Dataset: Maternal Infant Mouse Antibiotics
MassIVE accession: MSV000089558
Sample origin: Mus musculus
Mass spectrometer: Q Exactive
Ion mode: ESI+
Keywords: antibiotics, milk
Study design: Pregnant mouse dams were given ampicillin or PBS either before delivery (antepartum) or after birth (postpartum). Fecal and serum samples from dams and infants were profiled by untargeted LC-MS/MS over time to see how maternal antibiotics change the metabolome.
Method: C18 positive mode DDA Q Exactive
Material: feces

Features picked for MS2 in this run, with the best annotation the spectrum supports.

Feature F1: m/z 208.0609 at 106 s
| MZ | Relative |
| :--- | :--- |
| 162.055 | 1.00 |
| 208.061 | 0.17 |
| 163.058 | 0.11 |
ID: Composition C10H10NO4+; not identified further.
Peaks: 162.055 C9H8NO2+ (loss of CH2O2) | 208.061 C10H10NO4+ precursor

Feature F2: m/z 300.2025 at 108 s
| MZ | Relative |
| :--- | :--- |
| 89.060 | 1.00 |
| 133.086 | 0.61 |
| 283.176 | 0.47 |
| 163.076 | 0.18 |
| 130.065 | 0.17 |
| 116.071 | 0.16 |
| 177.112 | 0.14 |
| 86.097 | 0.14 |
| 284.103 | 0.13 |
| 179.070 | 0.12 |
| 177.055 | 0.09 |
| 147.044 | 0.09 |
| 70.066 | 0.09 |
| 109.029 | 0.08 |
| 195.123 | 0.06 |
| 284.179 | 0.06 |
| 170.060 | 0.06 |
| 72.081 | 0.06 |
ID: C12H26O7, seen as [M+NH4]+; assigned to Hexaethylene glycol, OCCOCCOCCOCCOCCOCCO. Class: Organooxygen compounds.
Ranked candidates for C12H26O7 [M+NH4]+: 93% Hexaethylene glycol, OCCOCCOCCOCCOCCOCCO | 7% other
Peaks: 89.060 C4H9O2+ (*CCOCCO) | 109.029 C6H5O2+ | 133.086 C6H13O3+ (*CCOCCOCCO) | 163.076 C10H11O2+ | 195.123 C8H19O5+ (*OCCOCCOCCOCCO) | 283.176 C12H27O7+ (loss of NH3)

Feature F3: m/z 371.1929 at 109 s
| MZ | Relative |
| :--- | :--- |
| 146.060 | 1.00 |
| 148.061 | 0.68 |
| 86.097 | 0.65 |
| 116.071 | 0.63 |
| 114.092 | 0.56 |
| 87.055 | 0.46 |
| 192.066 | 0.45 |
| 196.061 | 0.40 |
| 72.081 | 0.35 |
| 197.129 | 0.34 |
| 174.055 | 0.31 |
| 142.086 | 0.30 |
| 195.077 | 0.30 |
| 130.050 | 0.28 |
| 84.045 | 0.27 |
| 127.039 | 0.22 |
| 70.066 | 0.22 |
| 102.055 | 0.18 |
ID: C16H27N4O6+; most likely C16H26N4O6 as [M+H]+. No structure assigned.
Peaks: 70.066 C4H8N+ | 72.081 C4H10N+ | 84.045 C4H6NO+ | 86.097 C5H12N+ | 87.055 C3H7N2O+ | 102.055 C4H8NO2+ | 114.092 C6H12NO+ | 116.071 C5H10NO2+ | 127.039 C6H7O3+ | 130.050 C5H8NO3+ | 142.086 C7H12NO2+ | 146.060 C9H8NO+ | 148.061 C5H10NO4+ | 174.055 C10H8NO2+ | 192.066 C10H10NO3+ | 195.077 C9H11N2O3+ | 196.061 C9H10NO4+ | 197.129 C10H17N2O2+

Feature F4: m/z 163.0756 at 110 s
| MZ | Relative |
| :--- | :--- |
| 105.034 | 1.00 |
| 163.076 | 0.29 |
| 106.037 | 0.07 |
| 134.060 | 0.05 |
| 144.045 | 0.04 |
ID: Composition C10H11O2+; not identified further.
Ranked candidates for C10H10O2 [M+H]+: 30% Benzoylacetone, CC(=O)CC(=O)c1ccccc1 | 10% Allyl benzoate, C=CCOC(=O)c1ccccc1 | 60% other
Peaks: 105.034 C7H5O+ (loss of C3H6O) | 163.076 C10H11O2+ precursor

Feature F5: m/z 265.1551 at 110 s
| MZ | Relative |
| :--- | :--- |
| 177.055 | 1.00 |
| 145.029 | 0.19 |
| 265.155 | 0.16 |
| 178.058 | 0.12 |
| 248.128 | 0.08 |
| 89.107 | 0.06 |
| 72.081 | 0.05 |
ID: Neutral formula C14H20N2O3 ([M+H]+); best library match Feruloylputrescine, SMILES COc1cc(C=CC(=O)NCCCCN)ccc1O. Class: Cinnamic acids and derivatives.
Peaks: 72.081 C4H10N+ (*CCCCN) | 89.107 C4H13N2+ (*NCCCCN) | 145.029 C9H5O2+ | 177.055 C10H9O3+ feruloyl acylium | 248.128 C14H18NO3+ (loss of NH3) | 265.155 C14H21N2O3+ precursor

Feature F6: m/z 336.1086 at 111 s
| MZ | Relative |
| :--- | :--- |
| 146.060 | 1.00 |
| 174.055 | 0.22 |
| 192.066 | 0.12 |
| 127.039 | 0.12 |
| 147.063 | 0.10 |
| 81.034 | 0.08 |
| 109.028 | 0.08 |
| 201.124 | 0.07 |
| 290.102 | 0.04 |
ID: Composition C16H18NO7+; not identified further.
Peaks: 81.034 C5H5O+ | 109.028 C6H5O2+ | 127.039 C6H7O3+ | 146.060 C9H8NO+ | 174.055 C10H8NO2+ | 192.066 C10H10NO3+ | 290.102 C15H16NO5+ (loss of CH2O2)

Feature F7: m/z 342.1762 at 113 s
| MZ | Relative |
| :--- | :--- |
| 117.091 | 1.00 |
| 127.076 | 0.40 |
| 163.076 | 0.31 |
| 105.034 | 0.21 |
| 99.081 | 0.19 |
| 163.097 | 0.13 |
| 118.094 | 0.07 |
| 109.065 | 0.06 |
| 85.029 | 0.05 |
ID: C13H28NO9+; most likely C13H24O9 as [M+NH4]+. No structure assigned.
Peaks: 85.029 C4H5O2+ | 99.081 C6H11O+ | 105.034 C7H5O+ | 109.065 C7H9O+ | 117.091 C6H13O2+ | 127.076 C7H11O2+ | 163.076 C10H11O2+ | 163.097 C7H15O4+

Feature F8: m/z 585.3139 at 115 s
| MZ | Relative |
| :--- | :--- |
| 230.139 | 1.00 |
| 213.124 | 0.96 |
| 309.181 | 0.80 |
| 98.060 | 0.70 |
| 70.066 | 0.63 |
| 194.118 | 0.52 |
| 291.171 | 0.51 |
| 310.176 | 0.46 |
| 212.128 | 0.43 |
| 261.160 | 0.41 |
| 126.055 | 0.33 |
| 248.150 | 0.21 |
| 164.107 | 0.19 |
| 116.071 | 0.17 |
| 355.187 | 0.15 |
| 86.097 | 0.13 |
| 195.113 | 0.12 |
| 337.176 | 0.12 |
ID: C27H45N4O10+; most likely C27H44N4O10 as [M+H]+. No structure assigned. Class: Carboxylic acids and derivatives.
Ranked candidates for C27H44N4O10 [M+H]+: 12% CC(C)CC(NCC(=O)C(O)C(O)C(O)CO)C(=O)N1CCCC1C(=O)N1CCCC1C(=O)N1CCCC1C(=O)O (in silico) | 5% CCC(C)C(NCC(=O)C(O)C(O)C(O)CO)C(=O)N1CCCC1C(=O)N1CCCC1C(=O)N1CCCC1C(=O)O (in silico) | 83% other
Peaks: 70.066 C4H8N+ | 86.097 C5H12N+ | 98.060 C5H8NO+ | 116.071 C5H10NO2+ | 126.055 C6H8NO2+ | 164.107 C10H14NO+ | 194.118 C11H16NO2+ | 195.113 C10H15N2O2+ | 212.128 C11H18NO3+ | 213.124 C10H17N2O3+ | 230.139 C11H20NO4+ | 248.150 C11H22NO5+ | 261.160 C15H21N2O2+ | 291.171 C16H23N2O3+ | 309.181 C16H25N2O4+ | 337.176 C17H25N2O5+ | 355.187 C17H27N2O6+

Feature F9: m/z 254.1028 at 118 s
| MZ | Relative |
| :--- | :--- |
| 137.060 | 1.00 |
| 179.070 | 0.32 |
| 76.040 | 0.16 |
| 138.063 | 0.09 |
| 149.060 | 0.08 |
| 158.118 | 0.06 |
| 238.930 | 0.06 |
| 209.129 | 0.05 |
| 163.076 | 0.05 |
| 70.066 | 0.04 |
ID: C12H16NO5+; most likely C12H15NO5 as [M+H]+. No structure assigned. Class: Carboxylic acids and derivatives.
Ranked candidates for C12H15NO5 [M+H]+: 15% 2-[3-(4-hydroxy-3-methoxyphenyl)propanoylamino]acetic acid, COc1cc(CCC(=O)NCC(=O)O)ccc1O (in silico) | 85% other
Peaks: 70.066 C4H8N+ | 76.040 C2H6NO2+ | 137.060 C8H9O2+ | 149.060 C9H9O2+ | 163.076 C10H11O2+ (loss of C2H5NO3) | 179.070 C10H11O3+ (loss of C2H5NO2)

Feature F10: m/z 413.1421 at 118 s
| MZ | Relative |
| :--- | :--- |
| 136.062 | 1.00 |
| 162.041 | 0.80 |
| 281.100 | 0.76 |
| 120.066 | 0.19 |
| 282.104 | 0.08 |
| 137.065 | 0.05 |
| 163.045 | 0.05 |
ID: Level 2: N6-Threonylcarbamoyladenosine | C15H20N6O8 | [M+H]+ | CC(O)C(NC(=O)Nc1ncnc2c1ncn2C1OC(CO)C(O)C1O)C(=O)O. Class: Purine nucleosides.
Peaks: 120.066 C4H10NO3+ (*NC(C(=O)O)C(C)O) | 136.062 C5H6N5+ protonated adenine | 162.041 C6H4N5O+ | 281.100 C10H13N6O4+ (*n1cnc2c(NC(=O)NC(C(=O)O)C(C)O)ncnc21)

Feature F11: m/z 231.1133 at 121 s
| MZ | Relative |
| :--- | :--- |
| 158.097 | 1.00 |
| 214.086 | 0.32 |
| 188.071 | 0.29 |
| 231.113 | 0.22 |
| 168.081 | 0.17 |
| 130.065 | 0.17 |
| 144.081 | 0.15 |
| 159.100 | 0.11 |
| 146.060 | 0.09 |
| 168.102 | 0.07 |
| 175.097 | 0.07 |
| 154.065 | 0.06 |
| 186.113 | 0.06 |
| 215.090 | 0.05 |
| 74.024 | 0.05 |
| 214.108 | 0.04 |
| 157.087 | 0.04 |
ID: Putatively Tetrahydroharman-3-carboxylic acid (C13H14N2O2, [M+H]+): CC1NC(C(=O)O)Cc2c1[nH]c1ccccc21. Compound class: Alkaloids and derivatives / Harmala alkaloids.
Peaks: 74.024 C2H4NO2+ | 130.065 C9H8N+ indolylmethyl (quinolinium) | 144.081 C10H10N+ (loss of C3H5NO2) | 146.060 C9H8NO+ (loss of C4H7NO) | 154.065 C11H8N+ (loss of C2H7NO2) | 158.097 C11H12N+ (loss of C2H3NO2) | 168.081 C12H10N+ (loss of CH5NO2) | 188.071 C11H10NO2+ (loss of C2H5N) | 214.086 C13H12NO2+ (loss of NH3) | 231.113 C13H15N2O2+ precursor

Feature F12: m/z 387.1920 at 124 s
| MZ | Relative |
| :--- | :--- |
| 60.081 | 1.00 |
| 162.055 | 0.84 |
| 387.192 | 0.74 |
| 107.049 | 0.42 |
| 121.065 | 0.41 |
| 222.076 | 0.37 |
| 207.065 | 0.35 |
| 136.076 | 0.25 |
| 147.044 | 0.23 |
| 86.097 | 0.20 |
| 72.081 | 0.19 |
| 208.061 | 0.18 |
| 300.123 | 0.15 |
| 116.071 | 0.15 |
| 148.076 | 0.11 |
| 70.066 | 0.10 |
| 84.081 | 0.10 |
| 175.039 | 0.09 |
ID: C21H27N2O5+; most likely C21H27N2O5 as [M]+. No structure assigned. Class: Carboxylic acids and derivatives.
Ranked candidates for C21H27N2O5 [M]+: 22% C[N+](C)(C)C(Cc1ccc(O)cc1)C(=O)NC(Cc1ccc(O)cc1)C(=O)O (in silico) | 78% other
Peaks: 60.081 C3H10N+ | 70.066 C4H8N+ | 72.081 C4H10N+ | 84.081 C5H10N+ | 86.097 C5H12N+ | 107.049 C7H7O+ | 116.071 C5H10NO2+ | 121.065 C8H9O+ | 136.076 C8H10NO+ | 147.044 C9H7O2+ | 148.076 C9H10NO+ | 162.055 C9H8NO2+ | 175.039 C10H7O3+ | 207.065 C11H11O4+ | 208.061 C10H10NO4+ | 222.076 C11H12NO4+ | 300.123 C17H18NO4+ (loss of C4H9NO) | 387.192 C21H27N2O5+ precursor

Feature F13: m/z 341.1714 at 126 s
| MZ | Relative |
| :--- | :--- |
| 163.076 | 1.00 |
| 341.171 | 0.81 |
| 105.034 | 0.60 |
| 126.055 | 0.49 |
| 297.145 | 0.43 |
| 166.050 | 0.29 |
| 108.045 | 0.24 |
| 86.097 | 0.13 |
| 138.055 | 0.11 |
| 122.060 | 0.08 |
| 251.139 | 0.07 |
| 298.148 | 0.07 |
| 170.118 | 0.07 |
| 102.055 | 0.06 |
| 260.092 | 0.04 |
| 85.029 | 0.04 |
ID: Best ion formula, uncertain: C16H25N2O6+.
Peaks: 85.029 C4H5O2+ | 86.097 C5H12N+ | 102.055 C4H8NO2+ | 105.034 C7H5O+ | 108.045 C6H6NO+ | 122.060 C7H8NO+ | 126.055 C6H8NO2+ | 138.055 C7H8NO2+ | 163.076 C10H11O2+ | 166.050 C8H8NO3+ | 170.118 C9H16NO2+ | 251.139 C13H19N2O3+ (loss of C3H6O3) | 260.092 C14H14NO4+ (loss of C2H11NO2) | 297.145 C14H21N2O5+ (loss of C2H4O) | 341.171 C16H25N2O6+ precursor

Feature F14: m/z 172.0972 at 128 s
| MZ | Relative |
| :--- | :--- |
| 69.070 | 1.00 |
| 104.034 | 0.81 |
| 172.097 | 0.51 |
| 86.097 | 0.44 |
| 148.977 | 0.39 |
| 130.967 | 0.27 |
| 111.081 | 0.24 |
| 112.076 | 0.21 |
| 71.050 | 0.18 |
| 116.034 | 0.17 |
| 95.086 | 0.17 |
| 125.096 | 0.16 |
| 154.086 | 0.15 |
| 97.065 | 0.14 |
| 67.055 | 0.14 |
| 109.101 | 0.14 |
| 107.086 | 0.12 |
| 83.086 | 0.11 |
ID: Composition C8H14NO3+; not identified further. Possibly formed in the source.
Peaks: 67.055 C5H7+ | 69.070 C5H9+ | 71.050 C4H7O+ | 83.086 C6H11+ (loss of C2H3NO3) | 86.097 C5H12N+ (loss of C3H2O3) | 95.086 C7H11+ (loss of CH3NO3) | 97.065 C6H9O+ (loss of C2H5NO2) | 104.034 C3H6NO3+ (loss of C5H8) | 111.081 C7H11O+ (loss of CH3NO2) | 112.076 C6H10NO+ (loss of C2H4O2) | 116.034 C4H6NO3+ (loss of C4H8) | 154.086 C8H12NO2+ (loss of H2O) | 172.097 C8H14NO3+ precursor

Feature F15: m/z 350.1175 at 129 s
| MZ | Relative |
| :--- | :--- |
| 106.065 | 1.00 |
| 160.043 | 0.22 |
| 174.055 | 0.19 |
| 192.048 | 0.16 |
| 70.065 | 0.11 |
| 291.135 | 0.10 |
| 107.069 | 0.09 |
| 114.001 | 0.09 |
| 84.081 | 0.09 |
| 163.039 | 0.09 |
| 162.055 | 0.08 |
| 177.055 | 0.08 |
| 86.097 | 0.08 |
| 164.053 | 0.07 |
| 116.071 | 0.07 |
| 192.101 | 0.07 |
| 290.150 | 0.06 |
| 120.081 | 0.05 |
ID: Tentative: Ampicillin (C16H19N3O4S, [M+H]+), CC1(C)SC2C(NC(=O)C(N)c3ccccc3)C(=O)N2C1C(=O)O, or a close isomer. Belongs to Organoheterocyclic compounds > Lactams.
Peaks: 70.065 C4H8N+ | 106.065 C7H8N+ | 114.001 C4H4NOS+ | 160.043 C6H10NO2S+ | 164.053 C9H10NS+ | 174.055 C10H8NO2+ | 192.048 C10H10NOS+

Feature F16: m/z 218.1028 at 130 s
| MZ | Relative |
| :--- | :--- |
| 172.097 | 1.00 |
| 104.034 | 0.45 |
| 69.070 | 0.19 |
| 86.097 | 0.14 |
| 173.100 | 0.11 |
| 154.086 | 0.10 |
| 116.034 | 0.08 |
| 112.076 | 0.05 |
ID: C9H16NO5+; most likely C9H15NO5 as [M+H]+. No structure assigned. Class: Carboxylic acids and derivatives.
Ranked candidates for C9H15NO5 [M+H]+: 19% 2-[(2-carboxyacetyl)amino]-3-methylpentanoic acid, CCC(C)C(NC(=O)CC(=O)O)C(=O)O (in silico) | 81% other
Peaks: 69.070 C5H9+ | 86.097 C5H12N+ | 104.034 C3H6NO3+ | 112.076 C6H10NO+ | 116.034 C4H6NO3+ | 154.086 C8H12NO2+ (loss of CH2O2 + H2O) | 172.097 C8H14NO3+ (loss of CH2O2)

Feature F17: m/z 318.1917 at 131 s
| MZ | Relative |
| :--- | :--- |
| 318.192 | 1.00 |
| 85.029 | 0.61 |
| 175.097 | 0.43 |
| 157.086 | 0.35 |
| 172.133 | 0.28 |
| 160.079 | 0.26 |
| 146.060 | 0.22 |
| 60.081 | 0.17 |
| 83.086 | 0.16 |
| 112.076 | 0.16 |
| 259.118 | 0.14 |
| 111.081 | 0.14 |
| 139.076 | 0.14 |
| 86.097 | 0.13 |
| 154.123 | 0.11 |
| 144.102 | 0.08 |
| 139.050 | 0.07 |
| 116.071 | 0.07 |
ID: Level 3: CAR 8:1;O2 | C15H27NO6 | [M+H]+.
Peaks: 60.081 C3H10N+ | 83.086 C6H11+ | 85.029 C4H5O2+ | 86.097 C5H12N+ | 111.081 C7H11O+ | 112.076 C6H10NO+ | 116.071 C5H10NO2+ | 139.076 C8H11O2+ | 144.102 C7H14NO2+ | 146.060 C9H8NO+ | 154.123 C9H16NO+ | 157.086 C8H13O3+ | 172.133 C9H18NO2+ | 175.097 C8H15O4+ | 259.118 C12H19O6+ (loss of C3H9N) | 318.192 C15H28NO6+ precursor

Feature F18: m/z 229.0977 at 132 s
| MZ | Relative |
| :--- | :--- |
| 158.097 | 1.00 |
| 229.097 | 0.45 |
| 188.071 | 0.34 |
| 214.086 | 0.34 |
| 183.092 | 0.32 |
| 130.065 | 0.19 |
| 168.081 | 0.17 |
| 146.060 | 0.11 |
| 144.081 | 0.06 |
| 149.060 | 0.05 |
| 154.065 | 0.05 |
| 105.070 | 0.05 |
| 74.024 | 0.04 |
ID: Composition C13H13N2O2+; not identified further.
Peaks: 74.024 C2H4NO2+ | 105.070 C8H9+ | 130.065 C9H8N+ (loss of C4H5NO2) | 144.081 C10H10N+ (loss of C3H3NO2) | 146.060 C9H8NO+ (loss of C4H5NO) | 149.060 C9H9O2+ (loss of C4H4N2) | 154.065 C11H8N+ (loss of C2H5NO2) | 158.097 C11H12N+ (loss of C2HNO2) | 168.081 C12H10N+ (loss of CH3NO2) | 183.092 C12H11N2+ (loss of CH2O2) | 188.071 C11H10NO2+ (loss of C2H3N) | 229.097 C13H13N2O2+ precursor

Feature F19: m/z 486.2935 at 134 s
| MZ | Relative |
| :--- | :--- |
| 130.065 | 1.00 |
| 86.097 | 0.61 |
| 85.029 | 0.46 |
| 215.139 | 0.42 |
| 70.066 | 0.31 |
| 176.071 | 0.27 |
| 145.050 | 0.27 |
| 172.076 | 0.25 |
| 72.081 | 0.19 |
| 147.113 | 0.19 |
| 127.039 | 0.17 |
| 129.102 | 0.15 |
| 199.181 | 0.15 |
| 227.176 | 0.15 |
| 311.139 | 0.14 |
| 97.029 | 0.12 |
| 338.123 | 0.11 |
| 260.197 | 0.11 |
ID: C22H40N5O7+; most likely C22H39N5O7 as [M+H]+. No structure assigned. Class: Polypeptides.
Peaks: 70.066 C4H8N+ | 72.081 C4H10N+ | 85.029 C4H5O2+ | 86.097 C5H12N+ | 97.029 C5H5O2+ | 127.039 C6H7O3+ | 129.102 C6H13N2O+ | 130.065 C9H8N+ | 145.050 C6H9O4+ | 147.113 C6H15N2O2+ | 172.076 C11H10NO+ | 176.071 C10H10NO2+ | 199.181 C11H23N2O+ | 215.139 C10H19N2O3+ | 227.176 C12H23N2O2+ | 260.197 C12H26N3O3+

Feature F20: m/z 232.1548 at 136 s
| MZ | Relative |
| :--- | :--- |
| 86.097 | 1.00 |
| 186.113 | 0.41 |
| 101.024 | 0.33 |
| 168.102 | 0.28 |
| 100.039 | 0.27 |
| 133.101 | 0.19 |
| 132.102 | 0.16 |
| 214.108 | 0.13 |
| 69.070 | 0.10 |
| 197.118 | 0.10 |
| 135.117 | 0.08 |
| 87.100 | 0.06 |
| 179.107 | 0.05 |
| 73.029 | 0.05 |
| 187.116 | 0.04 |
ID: Composition C11H22NO4+; not identified further. Class: Carboxylic acids and derivatives.
Peaks: 69.070 C5H9+ | 73.029 C3H5O2+ | 86.097 C5H12N+ | 100.039 C4H6NO2+ | 101.024 C4H5O3+ | 132.102 C6H14NO2+ | 133.101 C10H13+ (loss of CH9NO4) | 135.117 C10H15+ (loss of CH7NO4) | 168.102 C9H14NO2+ (loss of C2H8O2) | 179.107 C11H15O2+ (loss of 2 H2O + NH3) | 186.113 C9H16NO3+ (loss of C2H6O) | 197.118 C11H17O3+ (loss of H2O + NH3)

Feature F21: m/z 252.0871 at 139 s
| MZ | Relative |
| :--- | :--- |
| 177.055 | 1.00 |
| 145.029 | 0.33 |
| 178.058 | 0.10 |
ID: Composition C12H14NO5+; not identified further.
Peaks: 145.029 C9H5O2+ | 177.055 C10H9O3+ (loss of C2H5NO2)

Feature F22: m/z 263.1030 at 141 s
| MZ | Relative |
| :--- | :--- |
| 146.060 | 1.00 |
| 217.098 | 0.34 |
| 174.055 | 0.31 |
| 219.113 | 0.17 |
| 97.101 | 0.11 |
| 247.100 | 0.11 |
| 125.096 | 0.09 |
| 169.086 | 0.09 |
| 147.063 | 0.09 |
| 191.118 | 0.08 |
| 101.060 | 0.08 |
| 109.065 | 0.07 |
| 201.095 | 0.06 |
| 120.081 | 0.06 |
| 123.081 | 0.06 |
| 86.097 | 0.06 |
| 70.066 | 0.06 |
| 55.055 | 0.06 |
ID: C13H15N2O4+; most likely C13H14N2O4 as [M+H]+. No structure assigned. Class: Carboxylic acids and derivatives.
Ranked candidates for C13H14N2O4 [M+H]+: 30% 2-[[2-(6-hydroxy-1H-indol-3-yl)acetyl]amino]propanoic acid, CC(NC(=O)Cc1c[nH]c2cc(O)ccc12)C(=O)O | 7% 2-[[2-(5-hydroxy-1H-indol-3-yl)acetyl]amino]propanoic acid, CC(NC(=O)Cc1c[nH]c2ccc(O)cc12)C(=O)O (in silico) | 63% other
Peaks: 55.055 C4H7+ | 70.066 C4H8N+ | 101.060 C5H9O2+ | 109.065 C7H9O+ | 120.081 C8H10N+ | 123.081 C8H11O+ | 146.060 C9H8NO+ | 169.086 C9H13O3+ (loss of C4H2N2O) | 174.055 C10H8NO2+ (loss of C3H7NO2) | 191.118 C11H15N2O+ (loss of C2O3) | 217.098 C12H13N2O2+ (loss of CH2O2) | 219.113 C12H15N2O2+ (loss of CO2)

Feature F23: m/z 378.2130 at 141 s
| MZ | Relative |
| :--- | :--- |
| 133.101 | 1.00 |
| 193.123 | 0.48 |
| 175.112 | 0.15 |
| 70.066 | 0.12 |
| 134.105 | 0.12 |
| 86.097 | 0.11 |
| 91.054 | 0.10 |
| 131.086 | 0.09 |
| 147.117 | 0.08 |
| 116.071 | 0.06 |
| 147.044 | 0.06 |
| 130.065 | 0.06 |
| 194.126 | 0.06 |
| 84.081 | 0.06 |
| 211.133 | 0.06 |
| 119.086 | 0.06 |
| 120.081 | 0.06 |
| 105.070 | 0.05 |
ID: C17H32NO8+; most likely C17H28O8 as [M+NH4]+. No structure assigned.
Peaks: 91.054 C7H7+ | 105.070 C8H9+ | 119.086 C9H11+ | 131.086 C10H11+ | 133.101 C10H13+ | 147.044 C9H7O2+ | 147.117 C11H15+ | 175.112 C12H15O+ | 193.123 C12H17O2+ | 211.133 C12H19O3+

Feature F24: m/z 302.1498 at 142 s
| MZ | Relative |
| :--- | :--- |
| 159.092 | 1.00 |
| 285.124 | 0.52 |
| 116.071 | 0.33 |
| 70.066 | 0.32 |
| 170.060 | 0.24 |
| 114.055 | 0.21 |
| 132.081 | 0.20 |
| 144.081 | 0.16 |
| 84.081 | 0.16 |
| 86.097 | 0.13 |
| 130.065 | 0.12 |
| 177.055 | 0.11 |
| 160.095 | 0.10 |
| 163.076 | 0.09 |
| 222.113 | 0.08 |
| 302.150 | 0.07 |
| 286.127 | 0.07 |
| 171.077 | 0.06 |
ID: [M+H]+ of C16H19N3O3: trp-pro, NC(Cc1c[nH]c2ccccc12)C(=O)N1CCCC1C(=O)O, or an isomer much like it. Class: Carboxylic acids and derivatives.
Ranked candidates for C16H19N3O3 [M+H]+: 90% trp-pro, NC(Cc1c[nH]c2ccccc12)C(=O)N1CCCC1C(=O)O | 10% other
Peaks: 70.066 C4H8N+ | 84.081 C5H10N+ | 86.097 C5H12N+ | 114.055 C5H8NO2+ | 116.071 C5H10NO2+ | 130.065 C9H8N+ | 132.081 C9H10N+ | 144.081 C10H10N+ | 159.092 C10H11N2+ | 163.076 C10H11O2+ | 170.060 C11H8NO+ | 171.077 C7H11N2O3+ | 177.055 C10H9O3+ | 222.113 C12H16NO3+ (loss of C4H4N2) | 285.124 C16H17N2O3+ (loss of NH3) | 302.150 C16H20N3O3+ precursor

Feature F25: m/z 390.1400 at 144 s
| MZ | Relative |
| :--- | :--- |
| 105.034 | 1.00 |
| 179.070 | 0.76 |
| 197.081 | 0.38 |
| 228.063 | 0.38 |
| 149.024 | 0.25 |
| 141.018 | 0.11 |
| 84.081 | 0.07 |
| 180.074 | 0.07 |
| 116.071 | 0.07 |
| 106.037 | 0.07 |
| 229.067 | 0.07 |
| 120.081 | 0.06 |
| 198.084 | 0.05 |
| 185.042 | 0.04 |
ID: C16H24NO10+; most likely C16H20O10 as [M+NH4]+. No structure assigned. Class: Organooxygen compounds.
Ranked candidates for C16H20O10 [M+NH4]+: 18% O=C(OCC(O)COC1OC(C(=O)O)C(O)C(O)C1O)c1ccccc1 | 12% O=C(OCC(CO)OC1OC(C(=O)O)C(O)C(O)C1O)c1ccccc1 (in silico) | 70% other
Peaks: 105.034 C7H5O+ | 141.018 C6H5O4+ | 149.024 C8H5O3+ | 179.070 C10H11O3+ | 197.081 C10H13O4+ | 228.063 C10H12O6+•

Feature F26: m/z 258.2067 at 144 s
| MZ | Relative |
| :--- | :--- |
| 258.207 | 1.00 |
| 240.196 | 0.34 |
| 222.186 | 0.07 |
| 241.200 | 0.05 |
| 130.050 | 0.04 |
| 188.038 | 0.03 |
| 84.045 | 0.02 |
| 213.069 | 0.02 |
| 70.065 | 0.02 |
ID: C14H28NO3+; most likely C14H27NO3 as [M+H]+. No structure assigned.
Ranked candidates for C14H27NO3 [M+H]+: 21% CC1NC(CCCCCCCC(=O)O)CCC1O | 79% other
Peaks: 70.065 C4H8N+ | 84.045 C4H6NO+ | 130.050 C5H8NO3+ | 222.186 C14H24NO+ (loss of 2 H2O) | 240.196 C14H26NO2+ (loss of H2O) | 258.207 C14H28NO3+ precursor

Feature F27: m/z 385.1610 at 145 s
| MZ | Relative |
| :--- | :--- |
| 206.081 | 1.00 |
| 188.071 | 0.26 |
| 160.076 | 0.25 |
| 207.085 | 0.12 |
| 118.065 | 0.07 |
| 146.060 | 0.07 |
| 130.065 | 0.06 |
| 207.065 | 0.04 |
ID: C17H25N2O8+; most likely C17H21NO8 as [M+NH4]+. No structure assigned. Class: Indoles and derivatives.
Ranked candidates for C17H21NO8 [M+NH4]+: 12% O=C(O)C(Cc1c[nH]c2ccccc12)OC1OC(CO)C(O)C(O)C1O (in silico) | 88% other
Peaks: 118.065 C8H8N+ | 130.065 C9H8N+ | 146.060 C9H8NO+ | 160.076 C10H10NO+ | 188.071 C11H10NO2+ | 206.081 C11H12NO3+ | 207.065 C11H11O4+

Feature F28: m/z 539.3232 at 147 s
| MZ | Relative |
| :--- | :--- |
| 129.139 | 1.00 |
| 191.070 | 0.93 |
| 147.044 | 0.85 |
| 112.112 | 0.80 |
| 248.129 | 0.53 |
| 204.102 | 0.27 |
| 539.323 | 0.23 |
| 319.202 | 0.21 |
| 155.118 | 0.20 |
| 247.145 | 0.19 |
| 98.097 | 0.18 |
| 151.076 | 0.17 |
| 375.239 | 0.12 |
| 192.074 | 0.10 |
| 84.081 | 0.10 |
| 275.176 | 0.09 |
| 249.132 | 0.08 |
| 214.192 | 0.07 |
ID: C30H43N4O5+; most likely C30H42N4O5 as [M+H]+. No structure assigned.
Ranked candidates for C30H42N4O5 [M+H]+: 13% COc1ccc(C=CC(=O)N2CCCCNCCCNC(c3ccc(O)cc3)CC(=O)NCCC2)cc1OC (in silico) | 87% other
Peaks: 84.081 C5H10N+ | 98.097 C6H12N+ | 112.112 C7H14N+ | 129.139 C7H17N2+ | 147.044 C9H7O2+ | 151.076 C9H11O2+ | 155.118 C8H15N2O+ | 191.070 C11H11O3+ | 204.102 C12H14NO2+ | 214.192 C11H24N3O+ | 247.145 C14H19N2O2+ | 248.129 C14H18NO3+ | 275.176 C16H23N2O2+ | 319.202 C18H27N2O3+ | 375.239 C20H31N4O3+ | 539.323 C30H43N4O5+ precursor

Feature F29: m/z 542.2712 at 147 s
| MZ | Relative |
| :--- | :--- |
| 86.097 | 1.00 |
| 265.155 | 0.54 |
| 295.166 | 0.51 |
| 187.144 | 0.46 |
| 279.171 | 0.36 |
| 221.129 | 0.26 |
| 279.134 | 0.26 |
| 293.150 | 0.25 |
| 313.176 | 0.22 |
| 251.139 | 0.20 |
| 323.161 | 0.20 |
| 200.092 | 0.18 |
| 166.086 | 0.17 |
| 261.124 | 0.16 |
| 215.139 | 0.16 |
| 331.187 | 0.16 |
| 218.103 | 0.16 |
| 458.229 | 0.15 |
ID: C25H40N3O10+; most likely C25H39N3O10 as [M+H]+. No structure assigned. Class: Carboxylic acids and derivatives.
Ranked candidates for C25H39N3O10 [M+H]+: 16% CC(C)CC(NC(=O)C(NCC(=O)C(O)C(O)C(O)CO)C(C)O)C(=O)NC(Cc1ccccc1)C(=O)O (in silico) | 3% CCC(C)C(NC(=O)C(NCC(=O)C(O)C(O)C(O)CO)C(C)O)C(=O)NC(Cc1ccccc1)C(=O)O (in silico) | 81% other
Peaks: 86.097 C5H12N+ | 166.086 C9H12NO2+ | 187.144 C9H19N2O2+ | 200.092 C9H14NO4+ | 215.139 C10H19N2O3+ | 218.103 C9H16NO5+ | 221.129 C12H17N2O2+ | 251.139 C13H19N2O3+ | 261.124 C14H17N2O3+ | 265.155 C14H21N2O3+ | 279.134 C14H19N2O4+ | 279.171 C15H23N2O3+ | 293.150 C15H21N2O4+ | 295.166 C15H23N2O4+ | 313.176 C15H25N2O5+ | 323.161 C16H23N2O5+ | 331.187 C15H27N2O6+ | 458.229 C24H32N3O6+ (loss of CH8O4)
